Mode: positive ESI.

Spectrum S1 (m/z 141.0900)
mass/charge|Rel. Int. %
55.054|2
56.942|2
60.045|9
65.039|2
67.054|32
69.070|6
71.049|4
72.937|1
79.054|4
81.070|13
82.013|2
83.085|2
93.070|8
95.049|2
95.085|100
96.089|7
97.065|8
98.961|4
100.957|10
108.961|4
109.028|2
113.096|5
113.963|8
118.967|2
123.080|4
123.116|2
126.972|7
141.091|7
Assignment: The ion is C8H13O2+. Eluted at 8.2 min.
Peak formulas, by exact mass: 141.091: C8H13O2+ (precursor); 123.080: C8H11O+ (H2O lost); 113.096: C7H13O+ (CO lost); 97.065: C6H9O+ (C2H4O lost); 95.085: C7H11+ (CH2O2 lost); 93.070: C7H9+ (CH4O2 lost); 81.070: C6H9+ (C2H4O2 lost); 69.070: C5H9+ (C3H4O2 lost); 67.054: C5H7+ (C3H6O2 lost)

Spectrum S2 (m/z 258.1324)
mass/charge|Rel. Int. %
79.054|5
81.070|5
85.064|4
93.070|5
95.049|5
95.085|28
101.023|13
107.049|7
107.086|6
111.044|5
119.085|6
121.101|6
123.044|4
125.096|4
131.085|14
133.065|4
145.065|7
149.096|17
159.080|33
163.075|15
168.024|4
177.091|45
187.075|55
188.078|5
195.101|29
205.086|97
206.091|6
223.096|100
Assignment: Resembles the [M+NH4]+ spectrum of 4-Oxododecanedioic acid (O=C(O)CCCCCCCC(=O)CCC(=O)O, m/z 262.1649); the precursor differs by -H4. Formula C12H16O5, [M+NH4]+. The scaffold is a hypothesis. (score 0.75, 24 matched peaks). Eluted at 8.2 min.
Peak formulas, by exact mass: 223.096: C12H15O4+ (H2O + NH3 lost); 205.086: C12H13O3+ (2 H2O + NH3 lost); 187.075: C12H11O2+ (H9NO3 lost); 177.091: C11H13O2+ (CH7NO3 lost); 159.080: C11H11O+ (CH9NO4 lost); 149.096: C10H13O+; 145.065: C10H9O+; 131.085: C10H11+; 121.101: C9H13+; 119.085: C9H11+; 111.044: C6H7O2+; 107.086: C8H11+; 107.049: C7H7O+; 95.085: C7H11+; 93.070: C7H9+; 79.054: C6H7+

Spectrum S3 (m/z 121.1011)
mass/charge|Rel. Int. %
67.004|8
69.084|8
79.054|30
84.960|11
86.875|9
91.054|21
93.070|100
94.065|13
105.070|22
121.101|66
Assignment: The ion is C9H13+. Eluted at 8.3 min.
Peak formulas, by exact mass: 121.101: C9H13+ (precursor); 105.070: C8H9+ (CH4 lost); 93.070: C7H9+ (C2H4 lost); 91.054: C7H7+ (C2H6 lost); 79.054: C6H7+ (C3H6 lost)

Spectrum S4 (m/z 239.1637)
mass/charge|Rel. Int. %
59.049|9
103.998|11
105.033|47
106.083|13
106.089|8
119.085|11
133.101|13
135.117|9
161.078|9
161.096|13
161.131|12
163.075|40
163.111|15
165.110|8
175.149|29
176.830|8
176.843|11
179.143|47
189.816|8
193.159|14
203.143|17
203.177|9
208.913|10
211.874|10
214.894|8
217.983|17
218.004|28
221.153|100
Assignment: The ion is C14H23O3+. Eluted at 8.3 min.
Structure candidates for C14H22O3 [M+H]+, most likely first: Oxyphyllenodiol a, CC(C)C1CCC(=O)C2=C1C(O)C(C)(O)CC2, p=0.09; 8-ethenyl-3,3-dimethyl-2,4-dioxaspiro[5.6]dodec-7-en-10-ol, C=CC1=CC2(CCC(O)C1)COC(C)(C)OC2, p=0.06; none of these, p=0.85
Peak formulas, by exact mass: 221.153: C14H21O2+ (H2O lost); 203.143: C14H19O+ (2 H2O lost); 193.159: C13H21O+ (CH2O2 lost); 179.143: C12H19O+ (C2H4O2 lost); 175.149: C13H19+ (CH2O2 + H2O lost); 163.111: C11H15O+ (C3H8O2 lost); 161.131: C12H17+ (C2H6O3 lost); 161.096: C11H13O+ (C3H10O2 lost); 135.117: C10H15+; 133.101: C10H13+; 119.085: C9H11+; 105.033: C7H5O+; 59.049: C3H7O+

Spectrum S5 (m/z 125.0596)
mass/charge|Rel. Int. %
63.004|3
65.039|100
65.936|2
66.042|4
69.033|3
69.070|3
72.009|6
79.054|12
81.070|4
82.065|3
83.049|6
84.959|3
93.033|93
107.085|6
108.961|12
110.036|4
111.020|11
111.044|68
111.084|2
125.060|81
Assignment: The ion is C7H9O2+. May be an in-source fragment. Eluted at 8.3 min.
Peak formulas, by exact mass: 125.060: C7H9O2+ (precursor); 111.044: C6H7O2+ (CH2 lost); 93.033: C6H5O+ (CH4O lost); 83.049: C5H7O+ (C2H2O lost); 79.054: C6H7+ (CH2O2 lost); 65.039: C5H5+ (C2H4O2 lost)

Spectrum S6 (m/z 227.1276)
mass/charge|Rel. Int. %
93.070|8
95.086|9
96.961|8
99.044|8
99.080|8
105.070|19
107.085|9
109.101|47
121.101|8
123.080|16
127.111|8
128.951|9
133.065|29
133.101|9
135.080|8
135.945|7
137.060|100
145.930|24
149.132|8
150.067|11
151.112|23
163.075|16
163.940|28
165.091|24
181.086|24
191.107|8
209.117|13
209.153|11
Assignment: Ion C12H19O4+, likely [M+H]+ of C12H18O4; structure open. Eluted at 8.3 min.
Peak formulas, by exact mass: 209.117: C12H17O3+ (H2O lost); 191.107: C12H15O2+ (2 H2O lost); 181.086: C10H13O3+ (C2H6O lost); 165.091: C10H13O2+ (C2H6O2 lost); 163.075: C10H11O2+ (C2H8O2 lost); 151.112: C10H15O+ (C2H4O3 lost); 150.067: C9H10O2+•; 149.132: C11H17+ (CH2O4 lost); 137.060: C8H9O2+ (C4H10O2 lost); 135.080: C9H11O+ (C3H8O3 lost); 133.101: C10H13+ (C2H6O4 lost); 133.065: C9H9O+ (C3H10O3 lost); 127.111: C8H15O+; 123.080: C8H11O+; 121.101: C9H13+; 109.101: C8H13+; 107.085: C8H11+; 105.070: C8H9+; 99.080: C6H11O+; 99.044: C5H7O2+; 95.086: C7H11+; 93.070: C7H9+

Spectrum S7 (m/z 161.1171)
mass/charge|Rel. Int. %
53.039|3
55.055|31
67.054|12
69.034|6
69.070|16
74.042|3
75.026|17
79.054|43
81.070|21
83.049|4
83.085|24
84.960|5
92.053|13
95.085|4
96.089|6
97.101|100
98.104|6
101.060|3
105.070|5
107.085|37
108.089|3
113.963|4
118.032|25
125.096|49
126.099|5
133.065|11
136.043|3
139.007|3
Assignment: Ion C8H17O3+, likely [M+H]+ of C8H16O3; structure open. Eluted at 8.3 min.
Structure candidates for C8H16O3 [M+H]+, most likely first: 8-Hydroxyoctanoic acid, O=C(O)CCCCCCCO, p=0.32; 7-Hydroxyoctanoic acid, CC(O)CCCCCC(=O)O, p=0.06; 3-Hydroxyoctanoic acid, CCCCCC(O)CC(=O)O, p=0.05; none of these, p=0.57
Peak formulas, by exact mass: 125.096: C8H13O+ (2 H2O lost); 107.085: C8H11+ (3 H2O lost); 97.101: C7H13+ (CH2O2 + H2O lost); 95.085: C7H11+ (CH6O3 lost); 83.085: C6H11+ (C2H6O3 lost); 83.049: C5H7O+ (C3H10O2 lost); 81.070: C6H9+ (C2H8O3 lost); 79.054: C6H7+ (C2H10O3 lost); 69.070: C5H9+ (C3H8O3 lost); 69.034: C4H5O+ (C4H12O2 lost); 67.054: C5H7+ (C3H10O3 lost); 55.055: C4H7+

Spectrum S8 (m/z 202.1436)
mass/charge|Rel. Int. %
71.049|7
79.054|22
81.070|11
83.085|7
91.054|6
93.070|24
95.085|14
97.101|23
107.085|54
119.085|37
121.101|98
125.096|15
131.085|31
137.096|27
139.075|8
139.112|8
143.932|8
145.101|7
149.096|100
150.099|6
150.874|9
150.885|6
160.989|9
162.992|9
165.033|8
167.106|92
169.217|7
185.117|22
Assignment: Ion C10H20NO3+, likely [M+NH4]+ of C10H16O3; structure open. Eluted at 8.4 min.
Peak formulas, by exact mass: 185.117: C10H17O3+ (NH3 lost); 167.106: C10H15O2+ (H2O + NH3 lost); 149.096: C10H13O+ (2 H2O + NH3 lost); 139.112: C9H15O+ (CH5NO2 lost); 139.075: C8H11O2+ (C2H9NO lost); 137.096: C9H13O+ (CH7NO2 lost); 131.085: C10H11+ (H9NO3 lost); 125.096: C8H13O+ (C2H7NO2 lost); 121.101: C9H13+ (CH7NO3 lost); 119.085: C9H11+ (CH9NO3 lost); 107.085: C8H11+ (C2H9NO3 lost); 97.101: C7H13+; 95.085: C7H11+; 93.070: C7H9+; 91.054: C7H7+; 83.085: C6H11+; 81.070: C6H9+; 79.054: C6H7+; 71.049: C4H7O+

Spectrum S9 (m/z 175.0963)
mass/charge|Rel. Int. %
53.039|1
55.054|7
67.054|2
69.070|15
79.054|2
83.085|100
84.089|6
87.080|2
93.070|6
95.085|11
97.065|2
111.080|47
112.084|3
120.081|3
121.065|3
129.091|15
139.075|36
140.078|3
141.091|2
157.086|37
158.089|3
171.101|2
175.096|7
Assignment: C8H14O4, seen as [M+H]+. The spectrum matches Suberic acid, C(CCCC(=O)O)CCC(=O)O (MSI level 2). In shorthand, FA 8:1;O2. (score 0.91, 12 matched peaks). Eluted at 8.4 min.
Peak formulas, by exact mass: 175.096: C8H15O4+ (precursor); 157.086: C8H13O3+ (H2O lost); 139.075: C8H11O2+ (2 H2O lost); 129.091: C7H13O2+ (CH2O2 lost); 121.065: C8H9O+ (3 H2O lost); 111.080: C7H11O+ (CH2O2 + H2O lost); 97.065: C6H9O+ (C2H6O3 lost); 95.085: C7H11+ (CH4O4 lost); 93.070: C7H9+ (CH6O4 lost); 87.080: C5H11O+ (C3H4O3 lost); 83.085: C6H11+ (C2H4O4 lost); 69.070: C5H9+; 67.054: C5H7+; 55.054: C4H7+

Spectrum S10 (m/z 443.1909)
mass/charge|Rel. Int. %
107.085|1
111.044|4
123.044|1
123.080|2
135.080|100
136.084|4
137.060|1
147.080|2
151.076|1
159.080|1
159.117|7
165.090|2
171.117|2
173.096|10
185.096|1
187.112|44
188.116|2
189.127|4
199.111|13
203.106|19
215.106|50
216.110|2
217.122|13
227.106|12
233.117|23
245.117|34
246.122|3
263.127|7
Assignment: Ion C21H31O10+, likely [M+H]+ of C21H30O10; structure open. Eluted at 8.4 min.
Structure candidates for C21H30O10 [M+H]+, most likely first: CC(C=CC1(O)C(C)=CC(=O)CC1(C)COC1OC(CO)C(O)C(O)C1O)=CC(=O)O, p=0.08; CC(C=CC1(O)C(COC2OC(CO)C(O)C(O)C2O)=CC(=O)CC1(C)C)=CC(=O)O, p=0.05; none of these, p=0.87
Peak formulas, by exact mass: 263.127: C15H19O4+; 245.117: C15H17O3+; 233.117: C14H17O3+; 227.106: C15H15O2+; 217.122: C14H17O2+; 215.106: C14H15O2+; 203.106: C13H15O2+; 199.111: C14H15O+; 189.127: C13H17O+; 187.112: C13H15O+; 173.096: C12H13O+; 159.117: C12H15+; 135.080: C9H11O+

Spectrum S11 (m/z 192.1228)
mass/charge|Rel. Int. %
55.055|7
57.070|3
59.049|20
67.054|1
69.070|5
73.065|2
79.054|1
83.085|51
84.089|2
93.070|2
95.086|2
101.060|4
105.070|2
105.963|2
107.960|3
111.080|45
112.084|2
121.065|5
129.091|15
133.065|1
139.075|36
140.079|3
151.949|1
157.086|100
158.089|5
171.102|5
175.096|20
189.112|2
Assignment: Ion C8H18NO4+, likely [M+NH4]+ of C8H14O4; structure open. Eluted at 8.4 min.
Peak formulas, by exact mass: 175.096: C8H15O4+ (NH3 lost); 157.086: C8H13O3+ (H2O + NH3 lost); 139.075: C8H11O2+ (2 H2O + NH3 lost); 129.091: C7H13O2+ (CH5NO2 lost); 121.065: C8H9O+ (H9NO3 lost); 111.080: C7H11O+ (CH7NO3 lost); 101.060: C5H9O2+ (C3H9NO2 lost); 83.085: C6H11+; 69.070: C5H9+; 59.049: C3H7O+; 55.055: C4H7+

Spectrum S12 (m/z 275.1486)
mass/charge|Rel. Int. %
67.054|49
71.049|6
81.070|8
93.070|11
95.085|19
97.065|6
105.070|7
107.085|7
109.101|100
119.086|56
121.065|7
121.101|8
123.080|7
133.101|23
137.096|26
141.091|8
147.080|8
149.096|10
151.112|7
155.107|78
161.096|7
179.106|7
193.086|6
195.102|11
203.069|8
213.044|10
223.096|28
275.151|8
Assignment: Ion C13H23O6+, likely [M+H]+ of C13H22O6; structure open. Eluted at 8.5 min.
Peak formulas, by exact mass: 275.151: C13H23O6+ (precursor); 223.096: C12H15O4+ (CH8O2 lost); 195.102: C11H15O3+ (C2H8O3 lost); 193.086: C11H13O3+ (C2H10O3 lost); 179.106: C11H15O2+ (C2H8O4 lost); 161.096: C11H13O+; 155.107: C9H15O2+; 151.112: C10H15O+; 149.096: C10H13O+; 147.080: C10H11O+; 141.091: C8H13O2+; 137.096: C9H13O+; 133.101: C10H13+; 123.080: C8H11O+; 121.101: C9H13+; 121.065: C8H9O+; 119.086: C9H11+; 109.101: C8H13+; 107.085: C8H11+; 105.070: C8H9+; 97.065: C6H9O+; 95.085: C7H11+; 93.070: C7H9+; 81.070: C6H9+; 71.049: C4H7O+; 67.054: C5H7+

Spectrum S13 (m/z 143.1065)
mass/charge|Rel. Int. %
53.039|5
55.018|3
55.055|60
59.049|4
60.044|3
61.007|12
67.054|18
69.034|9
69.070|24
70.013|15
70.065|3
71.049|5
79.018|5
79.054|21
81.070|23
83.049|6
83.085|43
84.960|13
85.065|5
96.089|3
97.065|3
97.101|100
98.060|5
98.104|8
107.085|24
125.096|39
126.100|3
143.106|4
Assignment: The ion is C8H15O2+. Eluted at 8.5 min.
Peak formulas, by exact mass: 143.106: C8H15O2+ (precursor); 125.096: C8H13O+ (H2O lost); 107.085: C8H11+ (2 H2O lost); 97.101: C7H13+ (CH2O2 lost); 85.065: C5H9O+ (C3H6O lost); 83.085: C6H11+ (C2H4O2 lost); 83.049: C5H7O+ (C3H8O lost); 81.070: C6H9+ (C2H6O2 lost); 79.054: C6H7+ (C2H8O2 lost); 71.049: C4H7O+ (C4H8O lost); 69.070: C5H9+ (C3H6O2 lost); 69.034: C4H5O+ (C4H10O lost); 67.054: C5H7+ (C3H8O2 lost); 59.049: C3H7O+ (C5H8O lost); 55.055: C4H7+ (C4H8O2 lost); 53.039: C4H5+ (C4H10O2 lost)

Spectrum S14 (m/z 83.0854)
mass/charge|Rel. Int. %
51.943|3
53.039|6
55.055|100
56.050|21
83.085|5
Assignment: The ion is C6H11+. Eluted at 8.5 min.
Peak formulas, by exact mass: 83.085: C6H11+ (precursor); 55.055: C4H7+ (C2H4 lost); 53.039: C4H5+ (C2H6 lost)

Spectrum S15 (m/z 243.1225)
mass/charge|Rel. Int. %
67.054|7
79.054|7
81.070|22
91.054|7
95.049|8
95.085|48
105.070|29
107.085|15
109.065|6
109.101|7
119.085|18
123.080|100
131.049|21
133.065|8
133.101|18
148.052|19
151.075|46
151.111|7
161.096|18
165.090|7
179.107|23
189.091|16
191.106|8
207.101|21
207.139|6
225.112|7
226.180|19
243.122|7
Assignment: The ion is C12H19O5+. Eluted at 8.6 min.
Peak formulas, by exact mass: 243.122: C12H19O5+ (precursor); 225.112: C12H17O4+ (H2O lost); 207.101: C12H15O3+ (2 H2O lost); 189.091: C12H13O2+ (3 H2O lost); 179.107: C11H15O2+ (CH2O2 + H2O lost); 165.090: C10H13O2+ (C2H6O3 lost); 161.096: C11H13O+ (CH6O4 lost); 151.111: C10H15O+ (C2H4O4 lost); 151.075: C9H11O2+ (C3H8O3 lost); 148.052: C9H8O2+•; 133.101: C10H13+; 133.065: C9H9O+; 131.049: C9H7O+; 123.080: C8H11O+; 119.085: C9H11+; 109.101: C8H13+; 109.065: C7H9O+; 107.085: C8H11+; 105.070: C8H9+; 95.085: C7H11+; 95.049: C6H7O+; 91.054: C7H7+; 81.070: C6H9+; 79.054: C6H7+; 67.054: C5H7+

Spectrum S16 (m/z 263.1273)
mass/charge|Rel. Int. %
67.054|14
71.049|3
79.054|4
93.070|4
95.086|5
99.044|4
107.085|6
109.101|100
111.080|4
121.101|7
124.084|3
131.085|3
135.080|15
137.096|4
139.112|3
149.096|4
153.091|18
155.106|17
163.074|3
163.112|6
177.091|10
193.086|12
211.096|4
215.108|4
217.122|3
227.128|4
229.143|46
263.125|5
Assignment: The ion is C15H19O4+. Eluted at 8.6 min.
Peak formulas, by exact mass: 263.125: C15H19O4+ (precursor); 211.096: C11H15O4+ (C4H4 lost); 193.086: C11H13O3+ (C4H6O lost); 177.091: C11H13O2+ (C4H6O2 lost); 163.112: C11H15O+; 155.106: C9H15O2+; 153.091: C9H13O2+; 135.080: C9H11O+; 121.101: C9H13+; 111.080: C7H11O+; 109.101: C8H13+; 107.085: C8H11+; 95.086: C7H11+; 67.054: C5H7+

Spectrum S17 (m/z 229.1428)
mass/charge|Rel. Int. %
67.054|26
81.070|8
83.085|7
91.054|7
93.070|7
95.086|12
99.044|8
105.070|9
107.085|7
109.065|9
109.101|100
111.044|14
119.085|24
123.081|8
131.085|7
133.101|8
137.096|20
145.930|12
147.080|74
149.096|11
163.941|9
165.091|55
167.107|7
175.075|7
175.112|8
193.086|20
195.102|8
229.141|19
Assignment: Ion C12H21O4+, likely [M+H]+ of C12H20O4; structure open. Eluted at 8.6 min.
Peak formulas, by exact mass: 229.141: C12H21O4+ (precursor); 195.102: C11H15O3+ (CH6O lost); 175.112: C12H15O+ (3 H2O lost); 167.107: C10H15O2+ (C2H6O2 lost); 165.091: C10H13O2+ (C2H8O2 lost); 149.096: C10H13O+ (C2H8O3 lost); 147.080: C10H11O+ (C2H10O3 lost); 137.096: C9H13O+ (C3H8O3 lost); 133.101: C10H13+ (C2H8O4 lost); 131.085: C10H11+ (C2H10O4 lost); 123.081: C8H11O+; 119.085: C9H11+; 111.044: C6H7O2+; 109.101: C8H13+; 109.065: C7H9O+; 107.085: C8H11+; 105.070: C8H9+; 99.044: C5H7O2+; 95.086: C7H11+; 93.070: C7H9+; 91.054: C7H7+; 83.085: C6H11+; 81.070: C6H9+; 67.054: C5H7+

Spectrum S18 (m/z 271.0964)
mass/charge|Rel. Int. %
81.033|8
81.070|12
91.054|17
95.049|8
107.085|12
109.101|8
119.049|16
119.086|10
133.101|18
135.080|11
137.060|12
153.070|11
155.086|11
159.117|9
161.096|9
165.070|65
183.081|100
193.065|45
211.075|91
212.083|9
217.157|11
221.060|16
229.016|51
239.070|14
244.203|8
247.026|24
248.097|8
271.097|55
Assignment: The ion is C16H15O4+. Eluted at 8.7 min.
Peak formulas, by exact mass: 271.097: C16H15O4+ (precursor); 239.070: C15H11O3+ (CH4O lost); 221.060: C15H9O2+ (CH6O2 lost); 211.075: C14H11O2+ (C2H4O2 lost); 193.065: C14H9O+ (C2H6O3 lost); 183.081: C13H11O+ (C3H4O3 lost); 165.070: C13H9+; 155.086: C12H11+; 153.070: C12H9+; 137.060: C8H9O2+; 135.080: C9H11O+; 119.086: C9H11+; 119.049: C8H7O+; 107.085: C8H11+; 95.049: C6H7O+; 91.054: C7H7+; 81.070: C6H9+; 81.033: C5H5O+

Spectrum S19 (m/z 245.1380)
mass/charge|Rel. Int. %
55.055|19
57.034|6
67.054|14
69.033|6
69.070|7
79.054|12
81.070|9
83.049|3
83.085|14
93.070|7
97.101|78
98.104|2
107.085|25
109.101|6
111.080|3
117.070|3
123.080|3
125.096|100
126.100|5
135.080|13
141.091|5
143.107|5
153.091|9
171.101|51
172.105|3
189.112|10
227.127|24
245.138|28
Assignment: The ion is C12H21O5+. Eluted at 8.8 min.
Peak formulas, by exact mass: 245.138: C12H21O5+ (precursor); 227.127: C12H19O4+ (H2O lost); 189.112: C9H17O4+ (C3H4O lost); 171.101: C9H15O3+ (C3H6O2 lost); 153.091: C9H13O2+ (C3H8O3 lost); 143.107: C8H15O2+; 141.091: C8H13O2+; 135.080: C9H11O+; 125.096: C8H13O+; 109.101: C8H13+; 107.085: C8H11+; 97.101: C7H13+; 93.070: C7H9+; 83.085: C6H11+; 81.070: C6H9+; 79.054: C6H7+; 69.070: C5H9+; 69.033: C4H5O+; 67.054: C5H7+; 57.034: C3H5O+; 55.055: C4H7+

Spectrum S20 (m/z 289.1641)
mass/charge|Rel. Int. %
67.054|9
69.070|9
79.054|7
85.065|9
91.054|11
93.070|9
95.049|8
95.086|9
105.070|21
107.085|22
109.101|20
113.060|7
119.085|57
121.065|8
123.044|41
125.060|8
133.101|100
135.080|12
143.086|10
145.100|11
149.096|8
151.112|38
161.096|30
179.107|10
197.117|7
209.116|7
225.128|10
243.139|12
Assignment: Ion C14H25O6+, likely [M+H]+ of C14H24O6; structure open. Eluted at 8.8 min.
Peak formulas, by exact mass: 197.117: C11H17O3+ (C3H8O3 lost); 179.107: C11H15O2+; 161.096: C11H13O+; 151.112: C10H15O+; 149.096: C10H13O+; 145.100: C11H13+; 143.086: C11H11+; 135.080: C9H11O+; 133.101: C10H13+; 125.060: C7H9O2+; 123.044: C7H7O2+; 121.065: C8H9O+; 119.085: C9H11+; 113.060: C6H9O2+; 109.101: C8H13+; 107.085: C8H11+; 105.070: C8H9+; 95.086: C7H11+; 95.049: C6H7O+; 93.070: C7H9+; 91.054: C7H7+; 85.065: C5H9O+; 79.054: C6H7+; 69.070: C5H9+; 67.054: C5H7+

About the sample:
Listed for the study as a whole: Bacteria, Fungi
Acquired on: Q Exactive Plus
Method: reverse phase LC-MS/MS, Q Exactive Plus
Extract: 50% methanol soak
Material: wood shavings extract
Data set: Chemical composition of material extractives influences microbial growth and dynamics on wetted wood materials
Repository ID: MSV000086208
